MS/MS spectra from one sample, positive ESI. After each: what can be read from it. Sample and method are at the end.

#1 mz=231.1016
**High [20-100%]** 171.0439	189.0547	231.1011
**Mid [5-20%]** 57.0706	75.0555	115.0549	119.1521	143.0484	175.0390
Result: The ion is C14H15O3+. Confidence 0.98. Elutes at 5.4 min.

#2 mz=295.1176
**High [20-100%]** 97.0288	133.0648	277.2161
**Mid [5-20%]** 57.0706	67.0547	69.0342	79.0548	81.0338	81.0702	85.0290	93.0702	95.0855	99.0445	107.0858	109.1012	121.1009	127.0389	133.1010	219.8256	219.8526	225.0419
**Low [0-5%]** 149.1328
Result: Fragments: 133.0648 C9H9O+, 107.0858 C8H11+, 97.0288 C5H5O2+, 85.0290 C4H5O2+, 81.0702 C6H9+, 81.0338 C5H5O+. The ion is C15H19O6+. Confidence 0.98. Elutes at 5.4 min.

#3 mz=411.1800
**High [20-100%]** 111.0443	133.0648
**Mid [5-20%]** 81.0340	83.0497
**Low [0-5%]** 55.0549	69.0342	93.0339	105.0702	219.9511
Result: Ion C24H27O6+, likely [M+H]+ of C24H26O6; structure open. Confidence 0.76. Elutes at 5.5 min.
Chance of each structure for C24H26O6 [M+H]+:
  CCc1ccc(C(=O)OC2COC3C(OC(=O)c4ccc(CC)cc4)COC23)cc1 0.49
  not listed 0.51

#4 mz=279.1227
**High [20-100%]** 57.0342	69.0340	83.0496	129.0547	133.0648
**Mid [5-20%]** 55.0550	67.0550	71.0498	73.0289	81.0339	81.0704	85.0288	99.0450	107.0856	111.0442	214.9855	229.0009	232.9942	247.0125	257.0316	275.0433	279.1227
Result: Assigned ions: 133.0648 C9H9O+, 129.0547 C6H9O3+, 83.0496 C5H7O+, 69.0340 C4H5O+, 57.0342 C3H5O+, 55.0550 C4H7+. The ion is C15H19O5+. Confidence 1.00. Elutes at 5.5 min.

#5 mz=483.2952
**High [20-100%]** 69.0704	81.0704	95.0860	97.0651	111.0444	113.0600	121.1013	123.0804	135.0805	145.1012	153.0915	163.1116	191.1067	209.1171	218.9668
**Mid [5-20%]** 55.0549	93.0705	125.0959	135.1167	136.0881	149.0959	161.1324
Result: The ion is C26H43O8+. Confidence 0.99. Elutes at 5.5 min.

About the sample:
Organisms in the study include: Botrytis cinerea, Bacillus subtilis
Mass spectrometer: Q Exactive HF
Preparation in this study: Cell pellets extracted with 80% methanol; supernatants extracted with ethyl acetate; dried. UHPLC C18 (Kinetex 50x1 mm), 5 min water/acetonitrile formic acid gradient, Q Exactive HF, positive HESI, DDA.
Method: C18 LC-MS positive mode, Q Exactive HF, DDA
Dataset: Botrytis-Bacillus - Interaction
Keywords: Biofilm, microbial ecology, Un-targeted Metabolomics
Repository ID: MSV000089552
